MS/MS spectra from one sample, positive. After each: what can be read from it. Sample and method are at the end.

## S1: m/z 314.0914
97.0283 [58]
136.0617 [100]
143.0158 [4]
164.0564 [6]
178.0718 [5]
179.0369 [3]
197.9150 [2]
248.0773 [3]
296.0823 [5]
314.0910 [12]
Neutral formula C11H15N5O4S ([M+H]+); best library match 5'-Deoxy-5'-(methylsulfinyl)adenosine, SMILES CS(=O)CC1OC(n2cnc3c(N)ncnc32)C(O)C1O. No standard was run, so an isomer is possible. Belongs to Nucleosides, nucleotides, and analogues > 5'-deoxyribonucleosides. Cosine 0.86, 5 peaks. Eluted at 0.4 min.
Annotated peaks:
m/z 97.0283 C5H5O2+
m/z 136.0617 C5H6N5+ protonated adenine
m/z 143.0158 C6H7O2S+
m/z 164.0564 C6H6N5O+
m/z 178.0718 C7H8N5O+
m/z 314.0910 C11H16N5O4S+ precursor

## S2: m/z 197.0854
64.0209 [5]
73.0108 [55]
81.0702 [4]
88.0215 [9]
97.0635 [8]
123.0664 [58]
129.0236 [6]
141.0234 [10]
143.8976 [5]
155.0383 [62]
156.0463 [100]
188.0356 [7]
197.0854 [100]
Ion C8H13N4S+, likely [M+H]+ of C8H12N4S; structure open. Class: Thioethers. Eluted at 1.4 min.
Annotated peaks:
m/z 64.0209 CH6NS+
m/z 73.0108 C3H5S+
m/z 81.0702 C6H9+
m/z 88.0215 C3H6NS+
m/z 123.0664 C5H7N4+ loss of C3H6S
m/z 141.0234 C4H5N4S+ loss of C4H8
m/z 155.0383 C5H7N4S+ loss of C3H6
m/z 156.0463 C5H8N4S+•
m/z 197.0854 C8H13N4S+ precursor
Candidates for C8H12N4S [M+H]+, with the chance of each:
C=CCSc1nnc(N)n1CC=C (in silico), p=17%
C=CCNc1n[nH]c(=S)n1CC=C, p=4%
other, p=79%

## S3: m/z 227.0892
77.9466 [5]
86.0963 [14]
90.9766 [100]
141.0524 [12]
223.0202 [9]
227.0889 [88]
Unassigned. Eluted at 2.6 min.

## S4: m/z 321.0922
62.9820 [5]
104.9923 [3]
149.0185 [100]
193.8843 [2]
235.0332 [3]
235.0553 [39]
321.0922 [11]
Unassigned. Eluted at 3.1 min.

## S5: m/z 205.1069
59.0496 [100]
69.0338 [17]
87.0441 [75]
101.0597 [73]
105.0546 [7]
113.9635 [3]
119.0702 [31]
Ion C9H17O5+, likely [M+H]+ of C9H16O5; structure open. Eluted at 3.7 min.
Annotated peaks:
m/z 59.0496 C3H7O+
m/z 69.0338 C4H5O+
m/z 87.0441 C4H7O2+
m/z 101.0597 C5H9O2+
m/z 105.0546 C4H9O3+
m/z 119.0702 C5H11O3+ loss of C4H6O2
Candidates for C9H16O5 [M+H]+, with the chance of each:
[(2R)-4-methoxy-4-oxobutan-2-yl] (3R)-3-hydroxybutanoate, COC(=O)CC(C)OC(=O)CC(C)O (in silico), p=11%
other, p=89%

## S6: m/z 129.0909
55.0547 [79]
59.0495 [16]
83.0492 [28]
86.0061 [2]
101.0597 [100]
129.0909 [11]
Ion formula C7H13O2+; adduct and structure open. Eluted at 3.8 min.
Annotated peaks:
m/z 55.0547 C4H7+ loss of C3H6O2
m/z 59.0495 C3H7O+ loss of C4H6O
m/z 83.0492 C5H7O+ loss of C2H6O
m/z 101.0597 C5H9O2+ loss of C2H4
m/z 129.0909 C7H13O2+ precursor
Candidates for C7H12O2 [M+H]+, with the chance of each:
Ethyl 4-pentenoate, C=CCCC(=O)OCC, p=16%
Ethyl 2-methylbut-2-enoate, CC=C(C)C(=O)OCC, p=4%
other, p=80%

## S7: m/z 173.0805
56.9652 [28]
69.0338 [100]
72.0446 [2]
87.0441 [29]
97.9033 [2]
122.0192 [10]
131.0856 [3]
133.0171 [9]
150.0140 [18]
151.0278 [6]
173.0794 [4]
Ion formula C8H13O4+; adduct and structure open. Eluted at 4.3 min.
Annotated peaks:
m/z 69.0338 C4H5O+
m/z 87.0441 C4H7O2+ loss of C4H6O2
m/z 173.0794 C8H13O4+ precursor

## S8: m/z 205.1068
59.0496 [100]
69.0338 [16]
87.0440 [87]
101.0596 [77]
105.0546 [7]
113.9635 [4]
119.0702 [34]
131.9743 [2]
Ion C9H17O5+, likely [M+H]+ of C9H16O5; structure open. Eluted at 4.4 min.
Annotated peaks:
m/z 59.0496 C3H7O+
m/z 69.0338 C4H5O+
m/z 87.0440 C4H7O2+
m/z 101.0596 C5H9O2+
m/z 105.0546 C4H9O3+
m/z 119.0702 C5H11O3+ loss of C4H6O2
Candidates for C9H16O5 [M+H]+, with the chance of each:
[(2R)-4-methoxy-4-oxobutan-2-yl] (3R)-3-hydroxybutanoate, COC(=O)CC(C)OC(=O)CC(C)O (in silico), p=11%
other, p=89%

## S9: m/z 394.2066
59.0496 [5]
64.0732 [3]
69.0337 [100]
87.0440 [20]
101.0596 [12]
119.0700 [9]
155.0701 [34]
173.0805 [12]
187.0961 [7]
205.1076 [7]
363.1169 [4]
Ion C17H32NO9+, likely [M+NH4]+ of C17H28O9; structure open. Class: Carboxylic acids and derivatives. Eluted at 4.4 min.
Annotated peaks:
m/z 59.0496 C3H7O+
m/z 69.0337 C4H5O+
m/z 87.0440 C4H7O2+
m/z 101.0596 C5H9O2+
m/z 119.0700 C5H11O3+
m/z 155.0701 C8H11O3+
m/z 173.0805 C8H13O4+
m/z 187.0961 C9H15O4+
m/z 205.1076 C9H17O5+
Candidates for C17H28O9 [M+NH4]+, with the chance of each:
COC(=O)CC(C)OC(=O)CC(C)OC(=O)CC(C)OC(=O)CC(C)O (in silico), p=18%
other, p=82%

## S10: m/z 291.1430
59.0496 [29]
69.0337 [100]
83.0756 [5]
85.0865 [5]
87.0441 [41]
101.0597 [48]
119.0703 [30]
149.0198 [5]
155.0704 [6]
Ion C13H23O7+, likely [M+H]+ of C13H22O7; structure open. Class: Carboxylic acids and derivatives. Eluted at 4.4 min.
Annotated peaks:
m/z 59.0496 C3H7O+
m/z 69.0337 C4H5O+
m/z 87.0441 C4H7O2+
m/z 101.0597 C5H9O2+
m/z 119.0703 C5H11O3+
m/z 155.0704 C8H11O3+
Candidates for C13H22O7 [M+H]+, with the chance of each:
COC(=O)CC(C)OC(=O)CC(C)OC(=O)CC(C)O, p=37%
3-[3-(4-hydroxybutanoyloxy)pentanoyloxy]butanoic acid, CCC(CC(=O)OC(C)CC(=O)O)OC(=O)CCCO, p=4%
other, p=59%

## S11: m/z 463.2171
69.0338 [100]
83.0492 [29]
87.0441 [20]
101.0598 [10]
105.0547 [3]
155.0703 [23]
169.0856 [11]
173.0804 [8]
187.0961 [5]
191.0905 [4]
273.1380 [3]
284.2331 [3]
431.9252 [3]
Ion C21H35O11+, likely [M+H]+ of C21H34O11; structure open. Eluted at 4.6 min.
Annotated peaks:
m/z 69.0338 C4H5O+
m/z 83.0492 C5H7O+
m/z 87.0441 C4H7O2+
m/z 101.0598 C5H9O2+
m/z 155.0703 C8H11O3+
m/z 169.0856 C9H13O3+
m/z 173.0804 C8H13O4+
m/z 187.0961 C9H15O4+

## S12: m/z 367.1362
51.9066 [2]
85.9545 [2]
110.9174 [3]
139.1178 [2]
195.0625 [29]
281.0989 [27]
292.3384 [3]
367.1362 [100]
Ion formula C16H24NaO8+; adduct and structure open. Eluted at 4.6 min.
Annotated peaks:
m/z 195.0625 C8H12NaO4+
m/z 281.0989 C12H18NaO6+ loss of C4H6O2
m/z 367.1362 C16H24NaO8+ precursor

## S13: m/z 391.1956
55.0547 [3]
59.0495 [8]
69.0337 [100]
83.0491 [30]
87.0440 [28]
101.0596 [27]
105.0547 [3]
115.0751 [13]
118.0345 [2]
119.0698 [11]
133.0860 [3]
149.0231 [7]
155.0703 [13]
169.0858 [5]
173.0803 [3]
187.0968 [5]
Ion C18H31O9+, likely [M+H]+ of C18H30O9; structure open. Class: Carboxylic acids and derivatives. Eluted at 4.7 min.
Annotated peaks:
m/z 59.0495 C3H7O+
m/z 69.0337 C4H5O+
m/z 83.0491 C5H7O+
m/z 87.0440 C4H7O2+
m/z 101.0596 C5H9O2+
m/z 115.0751 C6H11O2+
m/z 119.0698 C5H11O3+
m/z 149.0231 C8H5O3+
m/z 155.0703 C8H11O3+
m/z 169.0858 C9H13O3+
m/z 187.0968 C9H15O4+

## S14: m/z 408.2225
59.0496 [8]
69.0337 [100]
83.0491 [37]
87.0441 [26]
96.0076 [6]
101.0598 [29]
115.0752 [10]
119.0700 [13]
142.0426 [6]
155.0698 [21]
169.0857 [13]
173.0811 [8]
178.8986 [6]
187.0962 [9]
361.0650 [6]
Ion C18H34NO9+, likely [M+NH4]+ of C18H30O9; structure open. Class: Carboxylic acids and derivatives. Eluted at 4.7 min.
Annotated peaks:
m/z 59.0496 C3H7O+
m/z 69.0337 C4H5O+
m/z 83.0491 C5H7O+
m/z 87.0441 C4H7O2+
m/z 101.0598 C5H9O2+
m/z 115.0752 C6H11O2+
m/z 119.0700 C5H11O3+
m/z 155.0698 C8H11O3+
m/z 169.0857 C9H13O3+
m/z 173.0811 C8H13O4+
m/z 187.0962 C9H15O4+

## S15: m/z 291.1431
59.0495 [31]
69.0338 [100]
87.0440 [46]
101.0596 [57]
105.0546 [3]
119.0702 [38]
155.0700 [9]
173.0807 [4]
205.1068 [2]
Ion C13H23O7+, likely [M+H]+ of C13H22O7; structure open. Class: Carboxylic acids and derivatives. Eluted at 4.9 min.
Annotated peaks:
m/z 59.0495 C3H7O+
m/z 69.0338 C4H5O+
m/z 87.0440 C4H7O2+
m/z 101.0596 C5H9O2+
m/z 119.0702 C5H11O3+
m/z 155.0700 C8H11O3+
m/z 173.0807 C8H13O4+
Candidates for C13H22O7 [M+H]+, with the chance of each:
COC(=O)CC(C)OC(=O)CC(C)OC(=O)CC(C)O, p=33%
3-[3-(4-hydroxybutanoyloxy)pentanoyloxy]butanoic acid, CCC(CC(=O)OC(C)CC(=O)O)OC(=O)CCCO, p=4%
other, p=63%

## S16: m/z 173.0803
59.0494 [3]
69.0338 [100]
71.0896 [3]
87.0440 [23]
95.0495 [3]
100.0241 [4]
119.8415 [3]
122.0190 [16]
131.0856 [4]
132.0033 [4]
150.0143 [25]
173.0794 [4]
Ion formula C8H13O4+; adduct and structure open. Eluted at 4.9 min.
Annotated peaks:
m/z 69.0338 C4H5O+
m/z 87.0440 C4H7O2+ loss of C4H6O2
m/z 173.0794 C8H13O4+ precursor

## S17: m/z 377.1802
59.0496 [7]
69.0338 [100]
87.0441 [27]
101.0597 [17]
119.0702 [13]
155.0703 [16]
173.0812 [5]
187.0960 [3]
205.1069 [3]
Ion formula C17H29O9+; adduct and structure open. Class: Carboxylic acids and derivatives. Eluted at 4.9 min.
Annotated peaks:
m/z 59.0496 C3H7O+
m/z 69.0338 C4H5O+
m/z 87.0441 C4H7O2+
m/z 101.0597 C5H9O2+
m/z 119.0702 C5H11O3+
m/z 155.0703 C8H11O3+
m/z 173.0812 C8H13O4+

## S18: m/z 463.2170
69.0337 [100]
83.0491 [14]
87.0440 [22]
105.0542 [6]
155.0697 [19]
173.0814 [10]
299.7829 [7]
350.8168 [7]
Ion C21H35O11+, likely [M+H]+ of C21H34O11; structure open. Class: Carboxylic acids and derivatives. Eluted at 5.0 min.
Annotated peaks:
m/z 69.0337 C4H5O+
m/z 83.0491 C5H7O+
m/z 87.0440 C4H7O2+
m/z 105.0542 C4H9O3+
m/z 155.0697 C8H11O3+
m/z 173.0814 C8H13O4+
Candidates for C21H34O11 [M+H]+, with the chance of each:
COC(=O)CC(C)OC(=O)CC(C)OC(=O)CC(C)OC(=O)CC(C)OC(=O)CC(C)O (in silico), p=19%
other, p=81%

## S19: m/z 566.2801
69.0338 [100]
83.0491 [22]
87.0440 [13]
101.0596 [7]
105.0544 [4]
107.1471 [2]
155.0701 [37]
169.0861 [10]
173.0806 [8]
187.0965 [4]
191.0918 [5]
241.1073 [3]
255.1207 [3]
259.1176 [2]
Ion C25H44NO13+, likely [M+NH4]+ of C25H40O13; structure open. Class: Carboxylic acids and derivatives. Eluted at 5.0 min.
Annotated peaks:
m/z 69.0338 C4H5O+
m/z 83.0491 C5H7O+
m/z 87.0440 C4H7O2+
m/z 101.0596 C5H9O2+
m/z 155.0701 C8H11O3+
m/z 169.0861 C9H13O3+
m/z 173.0806 C8H13O4+
m/z 191.0918 C8H15O5+
Candidates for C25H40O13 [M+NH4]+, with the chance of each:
COC(=O)CC(C)OC(=O)CC(C)OC(=O)CC(C)OC(=O)CC(C)OC(=O)CC(C)OC(=O)CC(C)O (in silico), p=20%
other, p=80%

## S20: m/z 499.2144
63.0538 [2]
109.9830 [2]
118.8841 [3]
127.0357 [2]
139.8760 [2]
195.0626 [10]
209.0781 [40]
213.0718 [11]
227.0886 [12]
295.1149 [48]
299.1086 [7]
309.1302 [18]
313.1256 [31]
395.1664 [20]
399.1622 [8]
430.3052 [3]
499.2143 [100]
Ion C22H36NaO11+, likely [M+Na]+ of C22H36O11; structure open. Eluted at 5.1 min.
Annotated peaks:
m/z 127.0357 C4H8NaO3+
m/z 195.0626 C8H12NaO4+
m/z 209.0781 C9H14NaO4+
m/z 227.0886 C9H16NaO5+
m/z 295.1149 C13H20NaO6+
m/z 309.1302 C14H22NaO6+
m/z 313.1256 C13H22NaO7+
m/z 395.1664 C18H28NaO8+
m/z 399.1622 C17H28NaO9+
m/z 499.2143 C22H36NaO11+ precursor

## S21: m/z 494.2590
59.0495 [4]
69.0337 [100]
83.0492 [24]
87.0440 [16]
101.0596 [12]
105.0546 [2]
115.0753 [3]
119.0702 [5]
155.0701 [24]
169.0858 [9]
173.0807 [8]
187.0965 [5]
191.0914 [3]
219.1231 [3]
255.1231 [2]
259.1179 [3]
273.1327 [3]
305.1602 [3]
Ion C22H40NO11+, likely [M+NH4]+ of C22H36O11; structure open. Class: Carboxylic acids and derivatives. Eluted at 5.2 min.
Annotated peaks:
m/z 59.0495 C3H7O+
m/z 69.0337 C4H5O+
m/z 83.0492 C5H7O+
m/z 87.0440 C4H7O2+
m/z 101.0596 C5H9O2+
m/z 119.0702 C5H11O3+
m/z 155.0701 C8H11O3+
m/z 169.0858 C9H13O3+
m/z 173.0807 C8H13O4+
m/z 187.0965 C9H15O4+

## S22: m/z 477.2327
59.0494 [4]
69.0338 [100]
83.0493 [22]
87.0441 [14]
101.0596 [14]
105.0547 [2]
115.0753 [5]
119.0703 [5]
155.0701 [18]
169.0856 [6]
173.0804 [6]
Ion formula C22H37O11+; adduct and structure open. Class: Carboxylic acids and derivatives. Eluted at 5.2 min.
Annotated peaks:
m/z 69.0338 C4H5O+
m/z 83.0493 C5H7O+
m/z 87.0441 C4H7O2+
m/z 101.0596 C5H9O2+
m/z 115.0753 C6H11O2+
m/z 119.0703 C5H11O3+
m/z 155.0701 C8H11O3+
m/z 169.0856 C9H13O3+
m/z 173.0804 C8H13O4+

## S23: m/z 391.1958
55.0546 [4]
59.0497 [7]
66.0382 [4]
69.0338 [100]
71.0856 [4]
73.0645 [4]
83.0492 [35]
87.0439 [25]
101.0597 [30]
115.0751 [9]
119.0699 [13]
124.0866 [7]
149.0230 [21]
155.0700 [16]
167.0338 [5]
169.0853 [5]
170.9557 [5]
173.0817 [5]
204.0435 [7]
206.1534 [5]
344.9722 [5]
Ion C18H31O9+, likely [M+H]+ of C18H30O9; structure open. Class: Carboxylic acids and derivatives. Eluted at 5.2 min.
Annotated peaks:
m/z 55.0546 C4H7+
m/z 59.0497 C3H7O+
m/z 69.0338 C4H5O+
m/z 71.0856 C5H11+
m/z 83.0492 C5H7O+
m/z 87.0439 C4H7O2+
m/z 101.0597 C5H9O2+
m/z 115.0751 C6H11O2+
m/z 119.0699 C5H11O3+
m/z 149.0230 C8H5O3+
m/z 155.0700 C8H11O3+
m/z 167.0338 C8H7O4+
m/z 169.0853 C9H13O3+
m/z 173.0817 C8H13O4+

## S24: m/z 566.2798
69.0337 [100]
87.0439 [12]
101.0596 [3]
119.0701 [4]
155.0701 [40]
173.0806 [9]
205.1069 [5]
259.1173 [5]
Ion C25H44NO13+, likely [M+NH4]+ of C25H40O13; structure open. Class: Carboxylic acids and derivatives. Eluted at 5.3 min.
Annotated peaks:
m/z 69.0337 C4H5O+
m/z 87.0439 C4H7O2+
m/z 155.0701 C8H11O3+
m/z 173.0806 C8H13O4+
m/z 205.1069 C9H17O5+
m/z 259.1173 C12H19O6+
Candidates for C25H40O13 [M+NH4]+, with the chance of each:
COC(=O)CC(C)OC(=O)CC(C)OC(=O)CC(C)OC(=O)CC(C)OC(=O)CC(C)OC(=O)CC(C)O (in silico), p=20%
other, p=80%

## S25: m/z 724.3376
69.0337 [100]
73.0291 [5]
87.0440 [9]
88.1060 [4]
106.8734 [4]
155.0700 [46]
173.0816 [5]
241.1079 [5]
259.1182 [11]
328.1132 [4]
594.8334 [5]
Ion C32H54NO17+, likely [M+NH4]+ of C32H50O17; structure open. Class: Carboxylic acids and derivatives. Eluted at 5.4 min.
Annotated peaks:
m/z 69.0337 C4H5O+
m/z 73.0291 C3H5O2+
m/z 87.0440 C4H7O2+
m/z 155.0700 C8H11O3+
m/z 173.0816 C8H13O4+
m/z 241.1079 C12H17O5+
m/z 259.1182 C12H19O6+
Candidates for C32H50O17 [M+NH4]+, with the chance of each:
CC(O)CC(=O)OC(C)CC(=O)OC(C)CC(=O)OC(C)CC(=O)OC(C)CC(=O)OC(C)CC(=O)OC(C)CC(=O)OC(C)CC(=O)O (in silico), p=23%
other, p=77%

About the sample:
Source given for the study: environmental samples
Instrument: Q Exactive
Method: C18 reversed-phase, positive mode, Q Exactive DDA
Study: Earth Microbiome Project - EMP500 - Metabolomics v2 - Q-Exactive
